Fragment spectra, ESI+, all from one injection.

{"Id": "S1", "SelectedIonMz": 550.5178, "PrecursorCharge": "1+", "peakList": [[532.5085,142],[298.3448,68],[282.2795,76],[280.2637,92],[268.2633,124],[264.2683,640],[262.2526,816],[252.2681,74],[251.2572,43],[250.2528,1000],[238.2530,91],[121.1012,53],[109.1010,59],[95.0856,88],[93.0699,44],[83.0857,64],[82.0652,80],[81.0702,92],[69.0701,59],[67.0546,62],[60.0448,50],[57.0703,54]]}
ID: ceramide; Cer 35:2;O2; C35H67NO3; [M+H]+. Sum composition; the individual chains are not resolved. RT 443 s.
Peaks:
57.0703 = C4H9+
60.0448 = C2H6NO+
67.0546 = C5H7+
69.0701 = C5H9+
81.0702 = C6H9+
82.0652 = C5H8N+
83.0857 = C6H11+
93.0699 = C7H9+
95.0856 = C7H11+
109.1010 = C8H13+
238.2530 = C16H32N+
250.2528 = C17H32N+
252.2681 = C17H34N+
262.2526 = C18H32N+
264.2683 = C18H34N+
268.2633 = C17H34NO+
280.2637 = C18H34NO+
282.2795 = C18H36NO+
532.5085 = C35H66NO2+

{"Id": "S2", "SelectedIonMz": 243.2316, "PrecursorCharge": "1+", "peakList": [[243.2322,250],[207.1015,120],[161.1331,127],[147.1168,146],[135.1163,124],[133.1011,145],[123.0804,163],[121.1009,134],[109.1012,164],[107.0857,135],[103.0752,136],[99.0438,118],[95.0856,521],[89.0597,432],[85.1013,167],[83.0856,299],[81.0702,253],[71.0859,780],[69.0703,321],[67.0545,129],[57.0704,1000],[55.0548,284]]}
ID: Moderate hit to Pentadecanoic acid, CCCCCCCCCCCCCCC(=O)O; C15H30O2 as [M+H]+. The formula is firmer than the structure. Chain, branch and double-bond positions are not determined. Class: Lipids and lipid-like molecules > Fatty Acyls. RT 518 s.
Peaks:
55.0548 = C4H7+
57.0704 = C4H9+
67.0545 = C5H7+
69.0703 = C5H9+
71.0859 = C5H11+
81.0702 = C6H9+
83.0856 = C6H11+
85.1013 = C6H13+
95.0856 = C7H11+
103.0752 = C5H11O2+
243.2322 = C15H31O2+ (precursor)

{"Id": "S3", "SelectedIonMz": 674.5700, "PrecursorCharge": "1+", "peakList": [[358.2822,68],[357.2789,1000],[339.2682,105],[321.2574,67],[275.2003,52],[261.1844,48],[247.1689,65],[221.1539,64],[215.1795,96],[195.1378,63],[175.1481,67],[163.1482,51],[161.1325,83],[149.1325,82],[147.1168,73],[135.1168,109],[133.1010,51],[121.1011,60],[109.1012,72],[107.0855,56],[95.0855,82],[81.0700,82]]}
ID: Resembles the [M+NH4]+ spectrum of *OC1CCC2(C)C(CCC3C2CC(=O)C2(C)C(C(C)CCC(=O)O)CCC32)C1 with * = one 18:1 acyl chain (m/z 672.5562); the precursor differs by +H2. 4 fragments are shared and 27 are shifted. Formula C42H72O5, [M+NH4]+. The scaffold is a hypothesis. RT 456 s.
Peaks:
81.0700 = C6H9+
95.0855 = C7H11+
107.0855 = C8H11+
109.1012 = C8H13+
133.1010 = C10H13+
135.1168 = C10H15+
147.1168 = C11H15+
149.1325 = C11H17+
161.1325 = C12H17+
163.1482 = C12H19+
175.1481 = C13H19+
215.1795 = C16H23+
247.1689 = C16H23O2+
261.1844 = C17H25O2+
321.2574 = C24H33+
339.2682 = C24H35O+
357.2789 = C24H37O2+

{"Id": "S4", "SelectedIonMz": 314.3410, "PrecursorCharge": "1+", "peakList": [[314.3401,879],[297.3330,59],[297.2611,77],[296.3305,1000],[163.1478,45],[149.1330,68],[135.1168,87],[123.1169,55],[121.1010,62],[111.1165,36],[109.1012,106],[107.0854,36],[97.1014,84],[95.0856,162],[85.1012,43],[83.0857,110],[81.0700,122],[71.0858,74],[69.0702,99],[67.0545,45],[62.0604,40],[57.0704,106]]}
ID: C20H44NO+; most likely C20H43NO as [M+H]+. No structure assigned. RT 463 s.
Peaks:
57.0704 = C4H9+
67.0545 = C5H7+
69.0702 = C5H9+
71.0858 = C5H11+
81.0700 = C6H9+
83.0857 = C6H11+
85.1012 = C6H13+
95.0856 = C7H11+
97.1014 = C7H13+
109.1012 = C8H13+
123.1169 = C9H15+
296.3305 = C20H42N+
314.3401 = C20H44NO+ (precursor)
Chance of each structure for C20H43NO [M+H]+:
1-aminoicosan-6-ol, CCCCCCCCCCCCCCC(O)CCCCCN 0.10
Paecilaminol, CCC(C)CC(C)CCCCCCCCCCC(O)C(C)N 0.04
2-aminoicosan-1-ol, CCCCCCCCCCCCCCCCCCC(N)CO 0.04
none of these 0.82

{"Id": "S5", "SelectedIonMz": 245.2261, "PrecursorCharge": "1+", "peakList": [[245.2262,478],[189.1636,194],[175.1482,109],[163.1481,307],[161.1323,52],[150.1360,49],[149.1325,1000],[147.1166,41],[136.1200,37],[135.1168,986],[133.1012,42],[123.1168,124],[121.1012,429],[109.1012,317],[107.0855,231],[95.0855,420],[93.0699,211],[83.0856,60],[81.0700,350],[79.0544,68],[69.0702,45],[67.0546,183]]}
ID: Ion formula C18H29+; adduct and structure open. RT 460 s.
Peaks:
67.0546 = C5H7+
69.0702 = C5H9+
79.0544 = C6H7+
81.0700 = C6H9+
83.0856 = C6H11+
93.0699 = C7H9+
95.0855 = C7H11+
107.0855 = C8H11+
109.1012 = C8H13+
123.1168 = C9H15+
133.1012 = C10H13+
135.1168 = C10H15+
147.1166 = C11H15+
149.1325 = C11H17+
161.1323 = C12H17+
163.1481 = C12H19+
175.1482 = C13H19+
189.1636 = C14H21+
245.2262 = C18H29+ (precursor)

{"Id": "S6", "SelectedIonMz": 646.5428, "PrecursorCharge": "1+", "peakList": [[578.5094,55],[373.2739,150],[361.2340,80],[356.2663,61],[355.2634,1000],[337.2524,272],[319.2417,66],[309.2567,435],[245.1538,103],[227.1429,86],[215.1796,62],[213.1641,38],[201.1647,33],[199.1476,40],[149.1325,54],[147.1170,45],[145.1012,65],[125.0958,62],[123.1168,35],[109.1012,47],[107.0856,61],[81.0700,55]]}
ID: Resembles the [M+NH4]+ spectrum of *OC1CCC2(C)C(CCC3C2CC(=O)C2(C)C(C(C)CCC(=O)O)CCC32)C1 with * = one 18:1 acyl chain (m/z 672.5562); the precursor differs by -C2H2. 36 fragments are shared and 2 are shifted. Likely C40H68O5, observed as [M+NH4]+. Likely change: C2H2 fewer. The link is tentative. RT 433 s.
Peaks:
81.0700 = C6H9+
107.0856 = C8H11+
109.1012 = C8H13+
123.1168 = C9H15+
125.0958 = C8H13O+
145.1012 = C11H13+
147.1170 = C11H15+
149.1325 = C11H17+
199.1476 = C15H19+
201.1647 = C15H21+
213.1641 = C16H21+
215.1796 = C16H23+
227.1429 = C16H19O+
245.1538 = C16H21O2+
309.2567 = C23H33+
319.2417 = C24H31+
337.2524 = C24H33O+
355.2634 = C24H35O2+
373.2739 = C24H37O3+

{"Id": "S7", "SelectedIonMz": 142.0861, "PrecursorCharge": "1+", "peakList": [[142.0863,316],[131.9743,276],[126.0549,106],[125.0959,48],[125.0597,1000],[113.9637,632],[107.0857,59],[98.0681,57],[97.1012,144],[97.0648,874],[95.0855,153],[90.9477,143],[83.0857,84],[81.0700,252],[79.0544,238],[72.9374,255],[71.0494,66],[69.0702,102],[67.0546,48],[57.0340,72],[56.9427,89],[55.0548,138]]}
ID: Ion formula C7H12NO2+; adduct and structure open. RT 512 s.
Peaks:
55.0548 = C4H7+
57.0340 = C3H5O+
67.0546 = C5H7+
69.0702 = C5H9+
71.0494 = C4H7O+
79.0544 = C6H7+
81.0700 = C6H9+
83.0857 = C6H11+
97.0648 = C6H9O+
125.0597 = C7H9O2+
126.0549 = C6H8NO2+
142.0863 = C7H12NO2+ (precursor)

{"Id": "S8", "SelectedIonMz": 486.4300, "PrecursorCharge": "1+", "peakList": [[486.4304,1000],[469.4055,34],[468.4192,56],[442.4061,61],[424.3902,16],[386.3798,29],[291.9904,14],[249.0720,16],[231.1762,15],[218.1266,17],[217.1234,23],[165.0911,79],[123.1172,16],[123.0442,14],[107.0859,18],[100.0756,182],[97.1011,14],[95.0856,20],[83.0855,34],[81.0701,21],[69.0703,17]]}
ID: Best ion formula, uncertain: C32H56NO2+. RT 454 s.
Peaks:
69.0703 = C5H9+
81.0701 = C6H9+
83.0855 = C6H11+
95.0856 = C7H11+
97.1011 = C7H13+
100.0756 = C5H10NO+
107.0859 = C8H11+
123.0442 = C7H7O2+
123.1172 = C9H15+
165.0911 = C10H13O2+
217.1234 = C14H17O2+
386.3798 = C27H48N+
442.4061 = C30H52NO+
468.4192 = C32H54NO+
469.4055 = C32H53O2+
486.4304 = C32H56NO2+ (precursor)
Chance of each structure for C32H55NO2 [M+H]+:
CCC1(O)CC2=CCC3C4CCC(C(C)CCCC(C)C)C4(C)CCC3C2(C)C(C(=O)N(C)C)C1 0.13
CC(C)CCCC(C)C1CCC2C3CC=C4CC(O)(C(=O)NC(C)(C)C)CCC4(C)C3CCC12C 0.05
CCC(C)NC(=O)C1(O)CCC2(C)C(=CCC3C2CCC2(C)C(C(C)CCCC(C)C)CCC32)C1 0.05
CCC(=O)NCCOC1CCC2(C)C(=CCC3C2CCC2(C)C(C(C)CCCC(C)C)CCC32)C1 0.04
none of these 0.73

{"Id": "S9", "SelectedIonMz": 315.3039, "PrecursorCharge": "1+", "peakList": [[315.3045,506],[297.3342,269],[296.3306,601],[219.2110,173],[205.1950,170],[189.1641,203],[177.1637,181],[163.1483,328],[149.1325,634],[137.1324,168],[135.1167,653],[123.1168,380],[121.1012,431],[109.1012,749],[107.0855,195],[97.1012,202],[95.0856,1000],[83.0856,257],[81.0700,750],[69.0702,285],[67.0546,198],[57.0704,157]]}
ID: Ion formula C23H39+; adduct and structure open. RT 460 s.
Peaks:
57.0704 = C4H9+
67.0546 = C5H7+
69.0702 = C5H9+
81.0700 = C6H9+
83.0856 = C6H11+
95.0856 = C7H11+
97.1012 = C7H13+
107.0855 = C8H11+
109.1012 = C8H13+
123.1168 = C9H15+
135.1167 = C10H15+
137.1324 = C10H17+
149.1325 = C11H17+
163.1483 = C12H19+
177.1637 = C13H21+
189.1641 = C14H21+
205.1950 = C15H25+
219.2110 = C16H27+
315.3045 = C23H39+ (precursor)

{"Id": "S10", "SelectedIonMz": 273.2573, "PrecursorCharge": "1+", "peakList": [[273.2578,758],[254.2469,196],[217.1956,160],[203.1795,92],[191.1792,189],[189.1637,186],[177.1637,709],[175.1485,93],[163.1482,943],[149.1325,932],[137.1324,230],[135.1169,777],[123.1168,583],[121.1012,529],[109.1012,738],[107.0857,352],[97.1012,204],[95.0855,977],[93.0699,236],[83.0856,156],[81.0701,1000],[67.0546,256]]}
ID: Ion formula C20H33+; adduct and structure open. RT 461 s.
Peaks:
67.0546 = C5H7+
81.0701 = C6H9+
83.0856 = C6H11+
93.0699 = C7H9+
95.0855 = C7H11+
97.1012 = C7H13+
107.0857 = C8H11+
109.1012 = C8H13+
123.1168 = C9H15+
135.1169 = C10H15+
137.1324 = C10H17+
149.1325 = C11H17+
163.1482 = C12H19+
175.1485 = C13H19+
177.1637 = C13H21+
189.1637 = C14H21+
191.1792 = C14H23+
203.1795 = C15H23+
217.1956 = C16H25+
273.2578 = C20H33+ (precursor)

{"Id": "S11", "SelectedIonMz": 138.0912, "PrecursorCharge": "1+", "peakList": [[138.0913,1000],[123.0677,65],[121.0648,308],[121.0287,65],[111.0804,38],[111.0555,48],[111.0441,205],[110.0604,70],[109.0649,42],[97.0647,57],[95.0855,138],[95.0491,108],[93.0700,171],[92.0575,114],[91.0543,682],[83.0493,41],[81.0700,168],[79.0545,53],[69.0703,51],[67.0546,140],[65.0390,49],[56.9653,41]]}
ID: Ion formula C8H12NO+; adduct and structure open. RT 512 s.
Peaks:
65.0390 = C5H5+
67.0546 = C5H7+
69.0703 = C5H9+
79.0545 = C6H7+
81.0700 = C6H9+
83.0493 = C5H7O+
91.0543 = C7H7+
93.0700 = C7H9+
95.0491 = C6H7O+
95.0855 = C7H11+
97.0647 = C6H9O+
109.0649 = C7H9O+
110.0604 = C6H8NO+
111.0804 = C7H11O+
121.0648 = C8H9O+
138.0913 = C8H12NO+ (precursor)

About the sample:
Species: Homo sapiens
Instrument: Q Exactive
Preparation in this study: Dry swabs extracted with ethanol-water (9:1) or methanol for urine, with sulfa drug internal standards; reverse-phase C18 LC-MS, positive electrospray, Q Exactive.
Sample: extract: ethanol-water (9:1); material: feces; clinical group: healthy; method: C18 positive ESI, Q Exactive
Project: Amerindians UrbanizationGradient
